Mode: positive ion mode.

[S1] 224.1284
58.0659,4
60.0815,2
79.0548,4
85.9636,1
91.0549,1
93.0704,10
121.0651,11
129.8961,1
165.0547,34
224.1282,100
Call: Ion formula C12H18NO3+; adduct and structure open. Estimated probability 1.00. RT 10.7 min.
Ranked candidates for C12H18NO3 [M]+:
tyrosine betaine, C[N+](C)(C)C(Cc1ccc(O)cc1)C(=O)O (0.10)
C[N+](C)(C)CC(OC(=O)O)c1ccccc1 (in silico) (0.05)
other (0.85)

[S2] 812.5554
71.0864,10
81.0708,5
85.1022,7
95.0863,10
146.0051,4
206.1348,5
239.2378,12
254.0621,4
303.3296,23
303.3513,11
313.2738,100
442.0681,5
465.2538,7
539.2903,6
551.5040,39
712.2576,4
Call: Fragment formulas: 551.5040 C35H67O4+, 313.2738 C19H37O3+, 239.2378 C16H31O+, 71.0864 C5H11+. Lipid: SQDG 16:0_16:0 (C41H78O12S, [M+NH4]+). RT 10.8 min.

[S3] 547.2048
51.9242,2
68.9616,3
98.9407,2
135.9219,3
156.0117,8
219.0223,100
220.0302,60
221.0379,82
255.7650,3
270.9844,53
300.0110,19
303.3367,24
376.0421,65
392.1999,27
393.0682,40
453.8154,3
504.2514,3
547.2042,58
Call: No annotation. RT 10.8 min.

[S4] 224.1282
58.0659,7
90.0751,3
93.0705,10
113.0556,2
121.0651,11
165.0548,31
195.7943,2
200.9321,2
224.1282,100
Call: Fragment formulas: 165.0548 C9H9O3+, 121.0651 C8H9O+, 93.0705 C7H9+, 58.0659 C3H8N+. Ion formula C12H18NO3+; adduct and structure open. Estimated probability 1.00. RT 10.8 min.

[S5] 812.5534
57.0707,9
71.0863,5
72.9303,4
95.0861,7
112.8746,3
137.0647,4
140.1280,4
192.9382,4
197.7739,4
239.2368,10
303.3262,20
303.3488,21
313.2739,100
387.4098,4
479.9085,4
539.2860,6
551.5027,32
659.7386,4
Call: Fragments: 313.2739 C19H37O3+, 95.0861 C7H11+, 57.0707 C4H9+. Lipid: SQDG 16:0_16:0 (C41H78O12S, [M+NH4]+). RT 10.9 min.

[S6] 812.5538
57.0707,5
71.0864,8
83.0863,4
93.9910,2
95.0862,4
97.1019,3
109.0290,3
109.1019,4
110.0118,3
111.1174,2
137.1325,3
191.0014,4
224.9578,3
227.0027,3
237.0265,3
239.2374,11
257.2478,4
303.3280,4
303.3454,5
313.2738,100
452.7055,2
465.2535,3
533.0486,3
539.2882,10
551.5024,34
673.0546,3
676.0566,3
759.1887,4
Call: Fragments: 239.2374 C16H31O+, 71.0864 C5H11+, 57.0707 C4H9+. Lipid: SQDG 16:0_16:0 (C41H78O12S, [M+NH4]+). RT 11.0 min.

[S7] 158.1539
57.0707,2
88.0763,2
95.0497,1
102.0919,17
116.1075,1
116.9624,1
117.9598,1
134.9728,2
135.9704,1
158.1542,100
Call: Fragments: 116.1075 C6H14NO+, 102.0919 C5H12NO+, 88.0763 C4H10NO+, 57.0707 C4H9+. C9H20NO+; most likely C9H19NO as [M+H]+. No structure assigned. Estimated probability 0.91. RT 11.0 min.
Ranked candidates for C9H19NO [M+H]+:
N,N-dibutylformamide, CCCCN(C=O)CCCC (0.10)
N-(2-methylpropyl)pentanamide, CCCCC(=O)NCC(C)C (0.05)
other (0.85)

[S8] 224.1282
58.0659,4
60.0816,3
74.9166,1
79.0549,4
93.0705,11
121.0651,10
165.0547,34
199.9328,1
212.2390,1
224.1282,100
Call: Fragment formulas: 165.0547 C9H9O3+, 121.0651 C8H9O+, 93.0705 C7H9+, 79.0549 C6H7+, 60.0816 C3H10N+, 58.0659 C3H8N+. Ion formula C12H18NO3+; adduct and structure open. Estimated probability 1.00. RT 11.0 min.

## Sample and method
Instrument: Orbitrap QExactive HF
Preparation in this study: Solid-phase extracted DOM and algal extracts, reversed-phase LC, Orbitrap Q Exactive HF, positive mode MS2.
This injection: run type: pooled QC
Title: DOM Interlab-LCMS 2021 - lab15
